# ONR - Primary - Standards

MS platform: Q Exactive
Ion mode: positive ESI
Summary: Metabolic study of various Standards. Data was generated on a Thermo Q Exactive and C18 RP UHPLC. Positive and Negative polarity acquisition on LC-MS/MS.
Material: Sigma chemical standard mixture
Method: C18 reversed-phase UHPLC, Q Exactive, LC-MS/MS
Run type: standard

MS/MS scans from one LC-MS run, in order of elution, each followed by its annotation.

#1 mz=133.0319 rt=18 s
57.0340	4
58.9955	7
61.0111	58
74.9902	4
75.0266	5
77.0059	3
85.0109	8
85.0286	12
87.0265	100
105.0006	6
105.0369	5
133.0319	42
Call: C5H9O2S+; most likely C5H8O2S as [M+H]+. No structure assigned. Likely class: Lactones. Estimated probability 0.93.
Chance of each structure for C5H8O2S [M+H]+: 3-methylsulfanyloxolan-2-one, CSC1CCOC1=O, p=25%; something else, p=75%
Fragment ions: 133.0319: C5H9O2S+ precursor; 105.0369: C4H9OS+ loss of CO; 105.0006: C3H5O2S+ loss of C2H4; 87.0265: C4H7S+ loss of CH2O2; 85.0286: C4H5O2+ loss of CH4S; 85.0109: C4H5S+ loss of CH4O2; 75.0266: C3H7S+ loss of C2H2O2; 61.0111: C2H5S+ loss of C3H4O2; 58.9955: C2H3S+ loss of C3H6O2; 57.0340: C3H5O+ loss of C2H4OS

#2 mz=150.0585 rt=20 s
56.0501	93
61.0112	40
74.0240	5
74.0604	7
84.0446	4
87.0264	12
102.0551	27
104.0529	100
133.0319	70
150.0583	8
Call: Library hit: Methionine; C5H11NO2S; [M+H]+; CSCCC(N)C(=O)O. Belongs to Carboxylic acids and derivatives.
Fragment ions: 150.0583: C5H12NO2S+ precursor; 133.0319: C5H9O2S+ loss of NH3; 104.0529: C4H10NS+ loss of CH2O2; 102.0551: C4H8NO2+ loss of CH4S; 87.0264: C4H7S+ loss of CH5NO2; 84.0446: C4H6NO+ loss of CH6OS; 74.0604: C3H8NO+ loss of C2H4OS; 74.0240: C2H4NO2+ loss of C3H8S; 61.0112: C2H5S+ loss of C3H7NO2; 56.0501: C3H6N+ loss of C2H6O2S

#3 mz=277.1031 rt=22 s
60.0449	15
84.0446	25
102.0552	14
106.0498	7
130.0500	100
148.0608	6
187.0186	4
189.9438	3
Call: C10H17N2O7+; most likely C10H16N2O7 as [M+H]+. No structure assigned. Likely class: Carboxylic acids and derivatives. Estimated probability 0.93.
Chance of each structure for C10H16N2O7 [M+H]+: .gamma.-Glutamyl-L-glutamic Acid, NC(CCC(=O)NC(CCC(=O)O)C(=O)O)C(=O)O, p=16%; Glu-glu, NC(CCC(=O)O)C(=O)NC(CCC(=O)O)C(=O)O, p=7%; something else, p=77%
Fragment ions: 148.0608: C5H10NO4+ loss of C5H7NO3; 130.0500: C5H8NO3+ loss of C5H9NO4; 106.0498: C3H8NO3+ loss of C7H9NO4; 102.0552: C4H8NO2+ loss of C6H9NO5; 84.0446: C4H6NO+ loss of C6H11NO6; 60.0449: C2H6NO+

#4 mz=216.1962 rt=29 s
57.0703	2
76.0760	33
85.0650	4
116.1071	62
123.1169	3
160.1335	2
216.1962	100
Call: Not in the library, but it fragments like 4-Hydroxy-1-(2-hydroxyethyl)-2,2,6,6-tetramethylpiperidine (CC1(C)CC(O)CC(C)(C)N1CCO) offset by +14.0157 = +CH2. (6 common, 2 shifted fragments) Ion C12H26NO2+, neutral C12H25NO2. Treat the relationship as a lead only.
Fragment ions: 216.1962: C12H26NO2+ precursor; 123.1169: C9H15+ loss of C3H11NO2; 116.1071: C6H14NO+ loss of C6H12O; 85.0650: C5H9O+ loss of C7H17NO; 76.0760: C3H10NO+ loss of C9H16O; 57.0703: C4H9+ loss of C8H17NO2

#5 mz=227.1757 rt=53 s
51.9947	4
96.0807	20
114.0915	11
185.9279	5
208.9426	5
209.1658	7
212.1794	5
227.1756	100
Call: Composition C12H23N2O2+; not identified further. Estimated probability 0.97.
Fragment ions: 227.1756: C12H23N2O2+ precursor; 209.1658: C12H21N2O+ loss of H2O; 114.0915: C6H12NO+ loss of C6H11NO; 96.0807: C6H10N+ loss of C6H13NO2; 51.9947: C3O+•

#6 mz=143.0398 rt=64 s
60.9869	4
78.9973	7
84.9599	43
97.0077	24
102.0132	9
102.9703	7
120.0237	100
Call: Not annotated.

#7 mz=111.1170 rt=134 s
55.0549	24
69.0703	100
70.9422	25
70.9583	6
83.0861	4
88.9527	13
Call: Composition C8H15+; not identified further. Estimated probability 1.00.
Fragment ions: 83.0861: C6H11+ loss of C2H4; 69.0703: C5H9+ loss of C3H6; 55.0549: C4H7+ loss of C4H8

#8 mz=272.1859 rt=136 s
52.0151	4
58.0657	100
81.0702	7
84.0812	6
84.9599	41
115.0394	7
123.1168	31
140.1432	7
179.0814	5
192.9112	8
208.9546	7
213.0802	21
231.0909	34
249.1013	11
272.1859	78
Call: C14H26NO4+; most likely C14H25NO4 as [M+H]+. No structure assigned. Likely class: Fatty Acyls. Estimated probability 0.99.
Chance of each structure for C14H25NO4 [M+H]+: CC1(C)CC(OC(=O)CCCC(=O)O)CC(C)(C)N1, p=43%; COC(=O)CCC(=O)OC1CC(C)(C)NC(C)(C)C1, p=24%; CC(CC(=O)OC1CC(C)(C)NC(C)(C)C1)C(=O)O, p=10%; something else, p=23%
Fragment ions: 272.1859: C14H26NO4+ precursor; 140.1432: C9H18N+ loss of C5H8O4; 123.1168: C9H15+ loss of C5H11NO4; 115.0394: C5H7O3+ loss of C9H19NO; 84.0812: C5H10N+ loss of C9H16O4; 81.0702: C6H9+ loss of C8H17NO4; 58.0657: C3H8N+

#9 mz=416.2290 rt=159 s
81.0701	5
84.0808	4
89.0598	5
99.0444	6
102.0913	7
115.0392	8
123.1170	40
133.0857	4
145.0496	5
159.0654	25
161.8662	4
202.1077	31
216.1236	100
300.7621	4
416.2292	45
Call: C20H34NO8+; most likely C20H33NO8 as [M+H]+. No structure assigned. Estimated probability 0.95.
Fragment ions: 416.2292: C20H34NO8+ precursor; 216.1236: C10H18NO4+; 202.1077: C9H16NO4+; 159.0654: C7H11O4+; 145.0496: C6H9O4+; 133.0857: C6H13O3+; 123.1170: C9H15+; 115.0392: C5H7O3+; 102.0913: C5H12NO+; 99.0444: C5H7O2+; 89.0598: C4H9O2+; 81.0701: C6H9+

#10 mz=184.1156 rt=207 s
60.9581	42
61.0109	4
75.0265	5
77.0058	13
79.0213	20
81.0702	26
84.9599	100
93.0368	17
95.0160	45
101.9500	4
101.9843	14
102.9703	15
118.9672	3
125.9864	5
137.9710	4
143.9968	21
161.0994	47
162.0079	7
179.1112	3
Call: No annotation.

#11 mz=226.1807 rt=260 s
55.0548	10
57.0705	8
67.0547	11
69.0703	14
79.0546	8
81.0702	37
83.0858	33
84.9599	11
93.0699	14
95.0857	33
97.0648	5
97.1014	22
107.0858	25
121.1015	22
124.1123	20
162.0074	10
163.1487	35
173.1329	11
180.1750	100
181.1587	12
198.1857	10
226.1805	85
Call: Composition C13H24NO2+; not identified further. Estimated probability 1.00.
Chance of each structure: 13-amino-13-oxotridecanoic acid, NC(=O)CCCCCCCCCCCC(=O)O as [M+H-H2O]+ (in silico), p=9%; azacyclotetradecane-2,14-dione, O=C1CCCCCCCCCCCC(=O)N1 as [M+H]+, p=3%; 12-(methylamino)-12-oxododecanoic acid, CNC(=O)CCCCCCCCCCC(=O)O as [M+H-H2O]+, p=3%; something else, p=85%
Fragment ions: 226.1805: C13H24NO2+ precursor; 198.1857: C12H24NO+ loss of CO; 181.1587: C12H21O+ loss of CH3NO; 180.1750: C12H22N+ loss of CH2O2; 173.1329: C13H17+ loss of 2 H2O + NH3; 163.1487: C12H19+ loss of CH5NO2; 124.1123: C8H14N+ loss of C5H10O2; 121.1015: C9H13+ loss of C4H11NO2; 107.0858: C8H11+ loss of C5H13NO2; 97.1014: C7H13+ loss of C6H11NO2; 97.0648: C6H9O+ loss of C7H15NO; 95.0857: C7H11+ loss of C6H13NO2; 93.0699: C7H9+ loss of C6H15NO2; 83.0858: C6H11+ loss of C7H13NO2; 81.0702: C6H9+ loss of C7H15NO2; 79.0546: C6H7+ loss of C7H17NO2; 69.0703: C5H9+ loss of C8H15NO2; 67.0547: C5H7+ loss of C8H17NO2; 57.0705: C4H9+ loss of C9H15NO2; 55.0548: C4H7+ loss of C9H17NO2

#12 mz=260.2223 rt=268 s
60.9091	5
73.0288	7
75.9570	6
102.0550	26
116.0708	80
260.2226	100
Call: Composition C14H30NO3+; not identified further. Estimated probability 0.96.
Fragment ions: 260.2226: C14H30NO3+ precursor; 116.0708: C5H10NO2+ loss of C9H20O; 102.0550: C4H8NO2+ loss of C10H22O; 73.0288: C3H5O2+ loss of C11H25NO

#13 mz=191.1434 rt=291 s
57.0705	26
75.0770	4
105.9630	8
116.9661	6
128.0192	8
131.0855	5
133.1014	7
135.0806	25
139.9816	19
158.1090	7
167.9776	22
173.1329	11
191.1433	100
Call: Composition C13H19O+; not identified further. Estimated probability 0.99.
Fragment ions: 191.1433: C13H19O+ precursor; 173.1329: C13H17+ loss of H2O; 158.1090: C12H14+•; 135.0806: C9H11O+ loss of C4H8; 133.1014: C10H13+ loss of C3H6O; 131.0855: C10H11+ loss of C3H8O; 57.0705: C4H9+ loss of C9H10O

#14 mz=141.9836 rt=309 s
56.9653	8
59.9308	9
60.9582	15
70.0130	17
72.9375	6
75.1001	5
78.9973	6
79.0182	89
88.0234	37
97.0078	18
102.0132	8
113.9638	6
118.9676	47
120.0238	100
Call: No confident match or formula.

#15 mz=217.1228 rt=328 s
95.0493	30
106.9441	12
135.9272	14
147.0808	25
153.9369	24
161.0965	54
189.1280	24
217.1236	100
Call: Composition C14H17O2+; not identified further. Estimated probability 0.99.
Fragment ions: 217.1236: C14H17O2+ precursor; 189.1280: C13H17O+ loss of CO; 161.0965: C11H13O+ loss of C3H4O; 147.0808: C10H11O+ loss of C4H6O; 95.0493: C6H7O+ loss of C8H10O

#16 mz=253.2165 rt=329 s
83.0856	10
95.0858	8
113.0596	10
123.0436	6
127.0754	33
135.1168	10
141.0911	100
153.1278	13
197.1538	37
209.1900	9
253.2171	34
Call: Composition C16H29O2+; not identified further. Estimated probability 0.99.
Fragment ions: 253.2171: C16H29O2+ precursor; 209.1900: C14H25O+ loss of C2H4O; 197.1538: C12H21O2+ loss of C4H8; 153.1278: C10H17O+ loss of C6H12O; 141.0911: C8H13O2+ loss of C8H16; 135.1168: C10H15+ loss of C6H14O2; 127.0754: C7H11O2+ loss of C9H18; 113.0596: C6H9O2+ loss of C10H20; 95.0858: C7H11+ loss of C9H18O2; 83.0856: C6H11+ loss of C10H18O2

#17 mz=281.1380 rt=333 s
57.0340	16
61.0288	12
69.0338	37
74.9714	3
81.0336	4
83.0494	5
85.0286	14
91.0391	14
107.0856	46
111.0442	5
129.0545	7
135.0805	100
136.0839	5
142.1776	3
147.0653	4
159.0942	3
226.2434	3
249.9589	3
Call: Composition C15H21O5+; not identified further. Estimated probability 1.00.
Chance of each structure for C15H22O6 [M+H-H2O]+: Cc1ccc(C2OC(CO)C(O)C(C(O)CO)O2)cc1C, p=27%; Cc1ccc(C2OCC(O)C(C(O)C(O)CO)O2)cc1C, p=9%; Cc1ccc(C2OCC(O)C(C(O)C(O)CO)O2)c(C)c1, p=7%; something else, p=57%
Fragment ions: 135.0805: C9H11O+ loss of C6H10O4; 129.0545: C6H9O3+ loss of C9H12O2; 111.0442: C6H7O2+ loss of C9H14O3; 107.0856: C8H11+ loss of C7H10O5; 91.0391: C3H7O3+ loss of C12H14O2; 85.0286: C4H5O2+ loss of C11H16O3; 83.0494: C5H7O+ loss of C10H14O4; 81.0336: C5H5O+; 69.0338: C4H5O+; 61.0288: C2H5O2+; 57.0340: C3H5O+

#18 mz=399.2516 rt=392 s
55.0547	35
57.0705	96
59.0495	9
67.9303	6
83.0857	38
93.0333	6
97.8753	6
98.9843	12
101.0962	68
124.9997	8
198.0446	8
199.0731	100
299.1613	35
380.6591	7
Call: C18H39O7P, seen as [M+H]+; assigned to Tri(butoxyethyl)phosphate, CCCCOCCOP(=O)(OCCOCCCC)OCCOCCCC. Likely class: Organic phosphoric acids and derivatives. Estimated probability 0.96.
Chance of each structure for C18H39O7P [M+H]+: Tri(butoxyethyl)phosphate, CCCCOCCOP(=O)(OCCOCCCC)OCCOCCCC, p=96%; something else, p=4%
Fragment ions: 299.1613: C12H28O6P+ from *OP(=O)(OCCOCCCC)OCCOCCCC; 199.0731: C6H16O5P+; 124.9997: C2H6O4P+; 101.0962: C6H13O+ from *CCOCCCC; 98.9843: H4O4P+; 93.0333: C6H5O+; 83.0857: C6H11+; 59.0495: C3H7O+; 57.0705: C4H9+ from *CCCC; 55.0547: C4H7+

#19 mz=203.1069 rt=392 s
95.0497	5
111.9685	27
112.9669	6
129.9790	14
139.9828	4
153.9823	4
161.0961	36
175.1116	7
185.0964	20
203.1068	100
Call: Composition C13H15O2+; not identified further. Estimated probability 0.99.
Fragment ions: 203.1068: C13H15O2+ precursor; 185.0964: C13H13O+ loss of H2O; 175.1116: C12H15O+ loss of CO; 161.0961: C11H13O+ loss of C2H2O; 95.0497: C6H7O+ loss of C7H8O

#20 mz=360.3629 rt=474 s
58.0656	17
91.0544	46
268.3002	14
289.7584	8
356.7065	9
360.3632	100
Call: Cetalkonium, CCCCCCCCCCCCCCCC[N+](C)(C)Cc1ccccc1 or a close isomer (C25H46N, [M]+). Likely class: Benzene and substituted derivatives. Estimated probability 0.96.
Chance of each structure for C25H46N [M]+: Cetalkonium, CCCCCCCCCCCCCCCC[N+](C)(C)Cc1ccccc1, p=96%; something else, p=4%
Fragment ions: 360.3632: C25H46N+ precursor; 268.3002: C18H38N+ loss of C7H8; 91.0544: C7H7+; 58.0656: C3H8N+

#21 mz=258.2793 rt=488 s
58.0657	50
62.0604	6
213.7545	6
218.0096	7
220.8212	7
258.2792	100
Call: Composition C16H36NO+; not identified further. Estimated probability 0.98.
Fragment ions: 258.2792: C16H36NO+ precursor; 62.0604: C2H8NO+ loss of C14H28; 58.0657: C3H8N+

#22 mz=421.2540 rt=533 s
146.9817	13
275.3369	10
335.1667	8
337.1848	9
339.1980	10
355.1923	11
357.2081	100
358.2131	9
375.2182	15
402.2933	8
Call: Unknown.

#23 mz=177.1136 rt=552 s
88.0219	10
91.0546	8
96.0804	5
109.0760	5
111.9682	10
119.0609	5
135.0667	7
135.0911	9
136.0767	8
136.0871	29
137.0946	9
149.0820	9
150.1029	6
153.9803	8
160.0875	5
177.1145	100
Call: Composition C9H13N4+; not identified further. Estimated probability 0.96.
Fragment ions: 177.1145: C9H13N4+ precursor; 160.0875: C9H10N3+ loss of NH3; 150.1029: C8H12N3+ loss of HCN; 149.0820: C7H9N4+ loss of C2H4; 137.0946: C7H11N3+•; 136.0871: C7H10N3+ loss of C2H3N; 135.0911: C8H11N2+ loss of CH2N2; 135.0667: C6H7N4+ loss of C3H6; 119.0609: C7H7N2+ loss of C2H6N2; 109.0760: C6H9N2+ loss of C3H4N2; 96.0804: C6H10N+ loss of C3H3N3; 91.0546: C7H7+ loss of C2H6N4

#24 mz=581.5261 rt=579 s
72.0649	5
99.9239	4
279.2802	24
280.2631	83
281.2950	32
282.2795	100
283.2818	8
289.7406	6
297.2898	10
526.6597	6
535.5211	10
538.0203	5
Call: Best ion formula, uncertain: C35H69N2O4+. Estimated probability 0.72.
Fragment ions: 535.5211: C34H67N2O2+ loss of CH2O2; 297.2898: C18H37N2O+; 282.2795: C18H36NO+; 281.2950: C18H37N2+; 280.2631: C18H34NO+; 279.2802: C18H35N2+

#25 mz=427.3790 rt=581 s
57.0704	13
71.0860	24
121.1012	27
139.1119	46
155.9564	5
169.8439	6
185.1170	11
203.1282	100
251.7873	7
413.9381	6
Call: C26H51O4+; most likely C26H50O4 as [M+H]+. No structure assigned. Likely class: Fatty Acyls. Estimated probability 0.99.
Chance of each structure for C26H50O4 [M+H]+: bis (2ethylhexyl) sebacate, CCCCC(CC)COC(=O)CCCCCCCCC(=O)OCC(CC)CCCC, p=30%; Dioctyl sebacate, CCCCCCCCOC(=O)CCCCCCCCC(=O)OCCCCCCCC, p=15%; bis(6-methylheptyl) decanedioate, CC(C)CCCCCOC(=O)CCCCCCCCC(=O)OCCCCCC(C)C, p=5%; bis(2,2,4-trimethylpentyl) decanedioate, CC(C)CC(C)(C)COC(=O)CCCCCCCCC(=O)OCC(C)(C)CC(C)C, p=3%; something else, p=47%
Fragment ions: 203.1282: C10H19O4+; 185.1170: C10H17O3+; 139.1119: C9H15O+; 121.1012: C9H13+; 71.0860: C5H11+; 57.0704: C4H9+
